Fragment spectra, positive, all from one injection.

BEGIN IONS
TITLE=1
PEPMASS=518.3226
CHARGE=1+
104.107 51 C5H14NO+
146.982 13 C2H5NaO4P+
313.274 8 C19H37O3+
459.249 100 C21H41NaO7P+ loss of C3H9N
518.321 10 C24H50NNaO7P+ precursor
END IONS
[M+Na]+ of LPC 16:0, C24H50NO7P. RT = 20.1 min

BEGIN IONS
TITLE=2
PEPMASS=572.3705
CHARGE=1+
104.107 50 C5H14NO+
184.073 100 C5H15NO4P+
554.361 9 C30H53NO6P+ loss of H2O
572.371 16 C30H55NO7P+ precursor
END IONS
Level 3: LPC 22:4 | C30H54NO7P | [M+H]+. The chain is known only by its carbons and double bonds. RT = 19.9 min

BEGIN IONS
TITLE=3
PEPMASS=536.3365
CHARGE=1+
99.044 12 C5H7O2+
129.055 7 C6H9O3+
173.081 100 C8H13O4+
184.074 57 C5H15NO4P+
266.285 10 C18H36N+
299.062 5
364.262 25 C18H39NO4P+
END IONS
Composition C26H51NO8P+; not identified further. RT = 21.2 min

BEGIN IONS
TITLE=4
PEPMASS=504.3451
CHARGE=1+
125.000 3 C2H6O4P+
163.016 5 C5H8O4P+
181.026 2 C5H10O5P+
184.074 2 C5H15NO4P+
265.253 1 C18H33O+
445.272 18 C23H42O6P+ loss of C3H9N
446.276 4
504.345 100 C26H51NO6P+ precursor
END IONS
Composition C26H51NO6P+; not identified further. Class: Glycerophospholipids. RT = 19.9 min

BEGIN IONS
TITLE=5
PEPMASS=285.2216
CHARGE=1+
95.086 14 C7H11+
109.101 11 C8H13+
145.101 9 C11H13+
155.118 8
172.170 7
185.132 8 C14H17+
197.133 7 C15H17+ loss of C5H12O
211.148 11 C16H19+ loss of C4H10O
229.158 8 C16H21O+ loss of C4H8
243.174 11 C17H23O+ loss of C3H6
255.288 8
266.284 7
267.211 19 C20H27+ loss of H2O
285.222 100 C20H29O+ precursor
END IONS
Composition C20H29O+; not identified further. RT = 20.7 min

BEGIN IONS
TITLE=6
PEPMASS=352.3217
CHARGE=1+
95.086 37 C7H11+
97.101 7 C7H13+
109.101 40 C8H13+
121.101 6 C9H13+
123.117 30 C9H15+
127.112 14 C8H15O+
137.133 11 C10H17+
175.148 6 C13H19+
193.159 6 C13H21O+
209.190 9 C14H25O+
265.216 6 C17H29O2+ loss of C5H13N
317.284 19 C22H37O+ loss of H2O + NH3
335.295 100 C22H39O2+ loss of NH3
352.322 12 C22H42NO2+ precursor
END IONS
Composition C22H42NO2+; not identified further. RT = 20.6 min

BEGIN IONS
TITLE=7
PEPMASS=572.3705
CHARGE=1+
104.107 31 C5H14NO+
184.073 100 C5H15NO4P+
513.286 5
554.361 5 C30H53NO6P+ loss of H2O
572.372 10 C30H55NO7P+ precursor
END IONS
Level 3: LPC 22:4 | C30H54NO7P | [M+H]+. The chain is known only by its carbons and double bonds. RT = 20.9 min

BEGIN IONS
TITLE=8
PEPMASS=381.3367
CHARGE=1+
95.086 23 C7H11+
97.101 16 C7H13+
109.101 65 C8H13+
111.081 12 C7H11O+
111.117 14 C8H15+
121.101 11 C9H13+
123.117 33 C9H15+
137.133 17 C10H17+
149.132 12 C11H17+
151.148 35 C11H19+
163.148 18 C12H19+
191.179 21 C14H23+
345.315 25 C24H41O+ loss of 2 H2O
363.326 100 C24H43O2+ loss of H2O
END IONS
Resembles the [M+H]+ spectrum of FA 22:1 (m/z 339.3258); the precursor differs by +C2H2O. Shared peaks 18, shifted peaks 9. Likely C24H44O3, observed as [M+H]+. Treat the relationship as a lead only. RT = 20.3 min

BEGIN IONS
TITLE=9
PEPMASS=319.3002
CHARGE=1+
95.086 18 C7H11+
97.101 3 C7H13+
109.101 16 C8H13+
121.101 6 C9H13+
123.117 12 C9H15+
133.102 2 C10H13+
135.117 5 C10H15+
137.133 6 C10H17+
149.133 3 C11H17+
151.148 4 C11H19+
161.133 2 C12H17+
165.164 2 C12H21+
301.290 16 C22H37+ loss of H2O
319.300 100 C22H39O+ precursor
END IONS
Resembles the [M+H-H2O]+ spectrum of FA 18:2 (m/z 263.2369); the precursor differs by +C4H8. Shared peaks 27, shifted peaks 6. Ion formula C22H39O+. Suggests C4H8 more (longer chain). RT = 20.7 min

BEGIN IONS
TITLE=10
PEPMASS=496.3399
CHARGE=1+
104.107 48 C5H14NO+
184.073 100 C5H15NO4P+
478.329 10 C24H49NO6P+ loss of H2O
496.340 20 C24H51NO7P+ precursor
END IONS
LPC 16:0, C24H50NO7P, [M+H]+; lysophosphatidylcholine by its class-specific fragments. The spectrum gives chain length, not branching or attachment site. RT = 20.4 min

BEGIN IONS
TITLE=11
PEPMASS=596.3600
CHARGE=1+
95.086 19 C7H11+
97.101 13 C7H13+
109.101 17 C8H13+
111.117 8 C8H15+
115.039 55 C5H7O3+
123.117 9 C9H15+
171.065 12 C8H11O4+
184.073 62 C5H15NO4P+
185.077 17
186.077 7
189.076 30 C8H13O5+
267.268 13 C18H35O+
341.305 52 C21H41O3+
455.336 100 C26H47O6+
END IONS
Composition C28H55NO10P+; not identified further. RT = 20.6 min

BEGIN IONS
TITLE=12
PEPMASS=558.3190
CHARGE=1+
91.054 22 C7H7+
93.070 20 C7H9+
95.086 21 C7H11+
105.070 20 C8H9+
107.086 15 C8H11+
109.101 10 C8H13+
119.086 25 C9H11+
121.101 15 C9H13+
131.086 11 C10H11+
133.101 19 C10H13+
135.117 9 C10H15+
147.117 10 C11H15+
358.311 9 C24H40NO+
417.300 100 C26H41O4+
END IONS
Composition C28H49NO8P+; not identified further. RT = 20.5 min

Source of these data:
Species: Mus musculus; MERS coronavirus
Instrument: LTQ Orbitrap Velos
Preparation in this study: MPLEx chloroform/methanol extraction of lung homogenate; lipid (organic) phase analysed by LC-MS/MS on an LTQ Orbitrap Velos, positive mode, HSS T3 column.
Material: lung
Strain: C57BL/6J-hDPP4
Time: day 2
Dose: 5x10^4 pfu
Method: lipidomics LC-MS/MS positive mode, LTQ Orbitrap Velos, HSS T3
Treatment: icMERS-CoV MA1 infection, 5x10^4 pfu
Study: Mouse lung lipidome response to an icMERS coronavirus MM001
